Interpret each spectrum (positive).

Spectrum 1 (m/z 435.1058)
417.097: 999 C24H17O7+ (H2O lost) | 107.049: 704 C7H7O+ | 323.054: 340 | 133.065: 331 C9H9O+ | 399.085: 225 C24H15O6+ (2 H2O lost) | 124.040: 112 | 311.054: 100 C17H11O6+ (C7H8O2 lost) | 417.154: 73 | 417.224: 73 | 99.044: 71 C5H7O2+ | 107.086: 71 C8H11+ | 393.299: 55 | 105.070: 49 C8H9+ | 67.910: 49
Assignment: Ion formula C24H19O8+; adduct and structure open. Estimated probability 1.00. It comes off at 251 s.

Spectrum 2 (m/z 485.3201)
130.050: 999 C5H8NO3+ | 205.082: 737 C7H13N2O5+ | 142.050: 524 C6H8NO3+ | 187.072: 418 C7H11N2O4+ | 76.039: 293 C2H6NO2+ | 188.055: 94 C7H10NO5+ | 83.049: 67 C5H7O+ | 400.304: 61 | 84.045: 56 C4H6NO+ | 95.085: 54 C7H11+ | 109.101: 47 C8H13+ | 136.081: 46 | 114.055: 39 | 106.921: 38
Assignment: Likely formula C25H44N2O7 ([M+H]+, ion C25H45N2O7+). Likely class: Carboxylic acids and derivatives. Estimated probability 0.94. It comes off at 363 s.

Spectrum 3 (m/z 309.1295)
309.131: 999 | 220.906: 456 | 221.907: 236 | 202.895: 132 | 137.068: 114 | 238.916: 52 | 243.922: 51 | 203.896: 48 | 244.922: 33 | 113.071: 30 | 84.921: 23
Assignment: No confident match or formula. It comes off at 391 s.

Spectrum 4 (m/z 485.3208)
205.082: 999 C7H13N2O5+ | 142.050: 789 C6H8NO3+ | 187.071: 637 C7H11N2O4+ | 130.050: 610 C5H8NO3+ | 76.039: 369 C2H6NO2+ | 84.044: 285 C4H6NO+ | 102.055: 235 C4H8NO2+ | 188.056: 223 C7H10NO5+ | 299.257: 208 C18H35O3+ (C7H10N2O4 lost) | 97.101: 141 C7H13+ | 141.127: 120 C9H17O+ | 81.070: 105 C6H9+ | 485.324: 105 C25H45N2O7+ precursor | 83.086: 92 C6H11+
Assignment: Likely formula C25H44N2O7 ([M+H]+, ion C25H45N2O7+). Likely class: Carboxylic acids and derivatives. Estimated probability 0.97. It comes off at 388 s.

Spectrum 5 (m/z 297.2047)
139.075: 999 C8H11O2+ (C9H18O2 lost) | 223.205: 856 C15H27O+ (C2H2O3 lost) | 279.195: 768 C17H27O3+ (H2O lost) | 251.200: 694 C16H27O2+ (CH2O2 lost) | 201.072: 540 | 83.049: 397 C5H7O+ | 95.086: 274 C7H11+ | 109.101: 161 C8H13+ (C9H16O4 lost) | 81.070: 154 C6H9+ | 234.039: 153 | 233.190: 152 C16H25O+ (CH2O2 + H2O lost) | 109.065: 144 C7H9O+ (C10H20O3 lost) | 261.185: 143 C17H25O2+ (2 H2O lost) | 123.117: 137 C9H15+ (C8H14O4 lost)
Assignment: Ion formula C17H29O4+; adduct and structure open. Estimated probability 0.97. It comes off at 351 s.

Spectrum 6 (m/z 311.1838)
135.117: 999 C10H15+ (C7H12O5 lost) | 153.128: 407 C10H17O+ (C7H10O4 lost) | 107.085: 321 C8H11+ | 113.060: 296 C6H9O2+ (C11H18O3 lost) | 95.086: 225 C7H11+ | 275.200: 209 | 311.184: 178 C17H27O5+ precursor | 69.070: 169 C5H9+ | 109.101: 159 C8H13+ | 265.179: 158 C16H25O3+ (CH2O2 lost) | 93.070: 139 C7H9+ | 81.070: 130 C6H9+ | 123.117: 130 C9H15+ (C8H12O5 lost) | 201.164: 113 C15H21+ (C2H6O5 lost)
Assignment: Ion formula C17H27O5+; adduct and structure open. Estimated probability 0.98. It comes off at 292 s.

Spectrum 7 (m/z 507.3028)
507.305: 999 C25H44N2NaO7+ precursor | 432.272: 242 C23H39NNaO5+ (C2H5NO2 lost) | 302.247: 217 C20H32NO+ | 227.063: 199 C7H12N2NaO5+ | 321.240: 157 C18H34NaO3+ (C7H10N2O4 lost) | 152.032: 131 C5H7NNaO3+ | 209.053: 47 C7H10N2NaO4+ | 404.278: 41 | 303.231: 39 | 80.948: 36 | 260.763: 32 | 328.670: 30 | 440.705: 29 | 486.395: 28
Assignment: Likely formula C25H44N2O7 ([M+Na]+, ion C25H44N2NaO7+). Likely class: Carboxylic acids and derivatives. Estimated probability 0.97. It comes off at 389 s.
Possible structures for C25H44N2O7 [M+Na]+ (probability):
O=CCCCCCCCCCCCCCCCCC(=O)NC(CCC(=O)NCC(=O)O)C(=O)O (43%)
none of these (57%)

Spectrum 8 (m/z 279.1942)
223.206: 999 C15H27O+ (C2O2 lost) | 139.075: 652 C8H11O2+ (C9H16O lost) | 83.049: 557 C5H7O+ (C12H20O2 lost) | 109.065: 454 C7H9O+ (C10H18O2 lost) | 95.086: 448 C7H11+ (C10H16O3 lost) | 279.195: 438 C17H27O3+ precursor | 149.023: 322 | 251.201: 298 C16H27O2+ (CO lost) | 81.070: 264 C6H9+ (C11H18O3 lost) | 93.070: 235 C7H9+ (C10H18O3 lost) | 111.081: 230 C7H11O+ (C10H16O2 lost) | 109.101: 222 C8H13+ (C9H14O3 lost) | 123.117: 200 C9H15+ (C8H12O3 lost) | 135.117: 180 C10H15+ (C7H12O3 lost)
Assignment: Ion formula C17H27O3+; adduct and structure open. Estimated probability 0.99. Co-elutes with scan 5, which gives this ion as a fragment: possibly formed in the source. It comes off at 352 s.

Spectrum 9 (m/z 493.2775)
285.185: 999 C19H25O2+ | 267.174: 509 C19H23O+ | 303.195: 448 C19H27O3+ (C8H14O5 lost) | 249.164: 265 C19H21+ | 109.065: 205 C7H9O+ | 173.096: 69 C12H13O+ | 239.180: 65 C18H23+ | 475.269: 61 C27H39O7+ (H2O lost) | 143.086: 33 | 107.086: 32 | 95.086: 28 | 161.097: 22 | 159.117: 22 | 133.102: 21
Assignment: Ion formula C27H41O8+; adduct and structure open. Likely class: Steroids and steroid derivatives. Estimated probability 0.93. It comes off at 280 s.

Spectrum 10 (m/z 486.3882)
486.390: 999 C26H52N3O5+ precursor | 468.379: 137 C26H50N3O4+ (H2O lost) | 185.165: 132 C10H21N2O+ | 114.091: 103 C6H12NO+ | 356.279: 64 C20H38NO4+ (C6H14N2O lost) | 244.202: 56 C12H26N3O2+ | 72.081: 35 C4H10N+ | 338.269: 30 C20H36NO3+ (C6H16N2O2 lost) | 320.259: 25 | 427.352: 24 C24H47N2O4+ (C2H5NO lost) | 228.170: 18 C11H22N3O2+ | 131.118: 15 C6H15N2O+ | 126.128: 14 C8H16N+ | 202.192: 12 C10H24N3O+
Assignment: Likely formula C26H51N3O5 ([M+H]+, ion C26H52N3O5+). Estimated probability 0.86. It comes off at 261 s.

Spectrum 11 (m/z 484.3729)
202.191: 999 C10H24N3O+ | 185.165: 428 C10H21N2O+ | 484.375: 196 C26H50N3O5+ precursor | 131.118: 167 C6H15N2O+ | 72.081: 143 C4H10N+ | 114.091: 48 C6H12NO+
Assignment: Best formula C26H49N3O5 as [M+H]+; not identified further. It comes off at 266 s.

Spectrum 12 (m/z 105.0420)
64.016: 999 C2H3NNa+ (C2H3N lost) | 105.045: 150 | 55.018: 113 | 79.029: 23
Assignment: Ion formula C4H6N2Na+; adduct and structure open. Estimated probability 0.91. It comes off at 568 s.

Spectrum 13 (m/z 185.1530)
149.132: 999 C11H17+ (2 H2O lost) | 69.070: 498 | 83.085: 491 C6H11+ (C5H10O2 lost) | 167.143: 481 C11H19O+ (H2O lost) | 107.086: 284 C8H11+ (C3H10O2 lost) | 93.070: 245 C7H9+ (C4H12O2 lost) | 111.080: 230 C7H11O+ (C4H10O lost) | 121.101: 204 C9H13+ (C2H8O2 lost) | 81.070: 202 C6H9+ (C5H12O2 lost) | 97.065: 184 C6H9O+ (C5H12O lost) | 95.086: 179 C7H11+ (C4H10O2 lost) | 57.070: 167 | 109.101: 162 C8H13+ (C3H8O2 lost) | 55.055: 141
Assignment: Tentative: delta-Undecalactone (C11H20O2, [M+H]+), CCCCCCC1CCCC(=O)O1, or a close isomer. The isomer gamma-Undecalactone (CCCCCCCC1CCC(=O)O1) fits about as well. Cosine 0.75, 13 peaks. It comes off at 303 s.

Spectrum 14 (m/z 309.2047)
291.195: 999 C18H27O3+ (H2O lost) | 81.070: 775 C6H9+ | 59.049: 568 C3H7O+ | 273.184: 559 | 107.086: 558 C8H11+ | 123.081: 545 C8H11O+ (C10H18O3 lost) | 109.065: 508 C7H9O+ | 121.101: 489 C9H13+ (C9H16O4 lost) | 95.085: 460 C7H11+ | 57.034: 447 C3H5O+ | 99.081: 445 C6H11O+ | 93.070: 372 C7H9+ | 149.096: 367 C10H13O+ (C8H16O3 lost) | 125.096: 323 C8H13O+ (C10H16O3 lost)
Assignment: Ion formula C18H29O4+; adduct and structure open. Estimated probability 0.99. It comes off at 255 s.

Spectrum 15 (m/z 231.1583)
149.133: 999 C11H17+ (CH6O4 lost) | 167.143: 430 C11H19O+ (CH2O2 + H2O lost) | 231.159: 316 C12H23O4+ precursor | 83.086: 265 C6H11+ (C6H12O4 lost) | 93.070: 181 C7H9+ (C5H14O4 lost) | 159.117: 174 C12H15+ (H8O4 lost) | 81.070: 171 C6H9+ (C6H14O4 lost) | 97.065: 166 C6H9O+ (C6H14O3 lost) | 69.070: 164 C5H9+ (C7H14O4 lost) | 111.080: 150 C7H11O+ (C5H12O3 lost) | 95.086: 139 C7H11+ (C5H12O4 lost) | 107.086: 122 C8H11+ (C4H12O4 lost) | 109.101: 112 C8H13+ (C4H10O4 lost) | 121.101: 109 C9H13+ (C3H10O4 lost)
Assignment: Likely formula C12H22O4 ([M+H]+, ion C12H23O4+). Likely class: Fatty Acyls. Estimated probability 0.98. It comes off at 307 s.
Possible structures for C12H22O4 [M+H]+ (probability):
Dodecanedioic acid, O=C(O)CCCCCCCCCCC(=O)O (40%)
none of these (60%)

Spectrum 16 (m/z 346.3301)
346.331: 999 C20H44NO3+ precursor | 298.311: 349 C19H40NO+ (CH4O2 lost) | 113.071: 131 | 232.014: 113 | 122.081: 94 C4H12NO3+ | 74.060: 52 C3H8NO+ | 56.050: 35 C3H6N+ | 336.949: 33 | 58.065: 28 C3H8N+ | 164.920: 24 | 88.076: 22 C4H10NO+ | 74.055: 21 | 74.973: 21
Assignment: Ion formula C20H44NO3+; adduct and structure open. Likely class: Organonitrogen compounds. Estimated probability 0.99. It comes off at 391 s.
Possible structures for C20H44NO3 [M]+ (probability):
CCCCCCCCCCCCCCCC[N+](O)(CCO)CCO (in silico) (14%)
CCCCCCCCCCCCCCCC[N+](CO)(CO)CCO (in silico) (3%)
none of these (83%)

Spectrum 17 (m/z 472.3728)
472.374: 999 C25H50N3O5+ precursor | 342.263: 711 C19H36NO4+ (C6H14N2O lost) | 324.252: 183 C19H34NO3+ (C6H16N2O2 lost) | 454.364: 115 C25H48N3O4+ (H2O lost) | 100.076: 75 C5H10NO+ | 114.091: 33 C6H12NO+ | 230.186: 16 | 188.176: 14
Assignment: Likely formula C25H49N3O5 ([M+H]+, ion C25H50N3O5+). Likely class: Fatty Acyls. Estimated probability 0.72. It comes off at 261 s.

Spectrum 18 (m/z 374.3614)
338.341: 999 C22H44NO+ (2 H2O lost) | 356.351: 886 C22H46NO2+ (H2O lost) | 187.016: 239 | 320.331: 230 C22H42N+ (3 H2O lost) | 95.086: 215 C7H11+ | 374.363: 189 C22H48NO3+ precursor | 69.070: 112 C5H9+ | 113.071: 88 | 109.101: 76 C8H13+ | 83.085: 67 C6H11+ | 202.002: 60 | 97.102: 50 C7H13+ | 96.097: 49 | 81.070: 49 C6H9+
Assignment: Likely formula C22H47NO3 ([M+H]+, ion C22H48NO3+). Estimated probability 0.97. It comes off at 319 s.

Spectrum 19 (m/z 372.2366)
203.179: 999 C15H23+ (C4H11NO6 lost) | 95.085: 871 C7H11+ | 81.070: 702 C6H9+ | 109.101: 635 C8H13+ | 221.190: 631 C15H25O+ (C4H9NO5 lost) | 129.054: 521 C6H9O3+ | 134.045: 479 C4H8NO4+ | 193.195: 416 C14H25+ (C5H9NO6 lost) | 123.117: 408 C9H15+ | 121.101: 377 C9H13+ | 268.263: 376 | 234.040: 375 | 97.101: 375 C7H13+ | 111.044: 316 C6H7O2+
Assignment: Likely formula C19H33NO6 ([M+H]+, ion C19H34NO6+). Estimated probability 0.96. It comes off at 367 s.

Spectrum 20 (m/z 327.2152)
291.195: 999 C18H27O3+ (2 H2O lost) | 235.131: 597 | 123.080: 550 C8H11O+ | 273.184: 522 C18H25O2+ (3 H2O lost) | 327.213: 267 C18H31O5+ precursor | 115.037: 267 | 149.096: 263 C10H13O+ (C8H18O4 lost) | 81.070: 254 C6H9+ | 57.034: 239 C3H5O+ | 219.138: 237 | 109.065: 230 C7H9O+ | 125.096: 204 C8H13O+ | 95.086: 184 C7H11+ | 131.085: 117 C10H11+ (C8H20O5 lost)
Assignment: Ion formula C18H31O5+; adduct and structure open. Estimated probability 1.00. It comes off at 257 s.

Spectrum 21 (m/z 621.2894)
311.139: 999 C18H19N2O3+ | 339.133: 851 C19H19N2O4+ | 452.218: 755 C25H30N3O5+ (C8H11NO3 lost) | 337.118: 739 C19H17N2O4+ | 313.155: 699 C18H21N2O3+ | 462.201: 596 C23H30N2O8+• | 140.071: 582 C7H10NO2+ | 148.076: 558 C9H10NO+ | 166.086: 484 C9H12NO2+ | 287.139: 452 C16H19N2O3+ | 297.123: 389 C17H17N2O3+ | 338.127: 301 C19H18N2O4+• | 164.071: 254 C9H10NO2+ | 478.196: 189 C26H28N3O6+ (C7H13NO2 lost)
Assignment: Likely formula C33H40N4O8 ([M+H]+, ion C33H41N4O8+). Estimated probability 0.95. It comes off at 246 s.

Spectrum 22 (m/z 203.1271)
139.112: 999 C9H15O+ (CH2O2 + H2O lost) | 121.101: 711 C9H13+ (CH6O4 lost) | 161.029: 525 | 163.018: 391 | 203.127: 337 C10H19O4+ precursor | 81.070: 284 C6H9+ (C4H10O4 lost) | 97.101: 226 C7H13+ (C3H6O4 lost) | 69.070: 222 C5H9+ (C5H10O4 lost) | 162.031: 216 | 121.958: 191 | 181.028: 187 | 111.117: 141 C8H15+ (C2H4O4 lost) | 93.070: 140 C7H9+ (C3H10O4 lost) | 145.008: 129
Assignment: Ion formula C10H19O4+; adduct and structure open. Estimated probability 1.00. It comes off at 260 s.

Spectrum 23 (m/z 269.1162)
175.075: 999 C11H11O2+ (C6H6O lost) | 269.116: 678 C17H17O3+ precursor | 251.107: 569 C17H15O2+ (H2O lost) | 121.065: 101 C8H9O+ (C9H8O2 lost) | 187.016: 56 | 227.106: 50 C15H15O2+ (C2H2O lost) | 107.049: 47 C7H7O+ (C10H10O2 lost) | 136.062: 43 | 149.012: 37 | 183.011: 37 | 223.111: 36 | 177.007: 35 | 81.070: 34 | 95.085: 31
Assignment: Ion formula C17H17O3+; adduct and structure open. Estimated probability 1.00. It comes off at 277 s.

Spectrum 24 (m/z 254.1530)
105.070: 999 C8H9+ (C9H11NO lost) | 122.096: 869 C8H12N+ (C9H8O lost) | 254.154: 197 C17H20NO+ precursor
Assignment: Likely formula C17H19NO ([M+H]+, ion C17H20NO+). Estimated probability 0.98. It comes off at 348 s.

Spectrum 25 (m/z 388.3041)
87.044: 999 C4H7O2+ | 388.305: 607 C21H42NO5+ precursor | 207.174: 119 C14H23O+ (C7H19NO4 lost) | 225.184: 87 C14H25O2+ (C7H17NO3 lost) | 311.222: 84 C18H31O4+ (C3H11NO lost) | 189.164: 56 C14H21+ (C7H21NO5 lost) | 111.117: 49 C8H15+ | 243.195: 23 | 115.075: 22 | 165.163: 21 | 97.101: 21
Assignment: Tentative composition C21H42NO5+. Estimated probability 0.61. It comes off at 276 s.

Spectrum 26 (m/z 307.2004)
182.118: 999 C10H16NO2+ (C7H11NO lost) | 122.096: 187 C8H12N+ (C9H15NO3 lost) | 247.180: 185 C15H23N2O+ (C2H4O2 lost) | 126.091: 67 C7H12NO+ (C10H15NO2 lost) | 164.107: 63 C10H14NO+ (C7H13NO2 lost) | 307.202: 24 C17H27N2O3+ precursor | 83.085: 22
Assignment: Tentative composition C17H27N2O3+. Estimated probability 0.51. It comes off at 280 s.

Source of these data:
Sample origin: Ceratotherium simum
Mass spectrometer: Q Exactive
Method: LC-MS/MS, Q Exactive, DDA
Extract: 50% methanol
Material: feces
Dataset: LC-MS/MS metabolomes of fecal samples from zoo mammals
Tags: Feces
Repository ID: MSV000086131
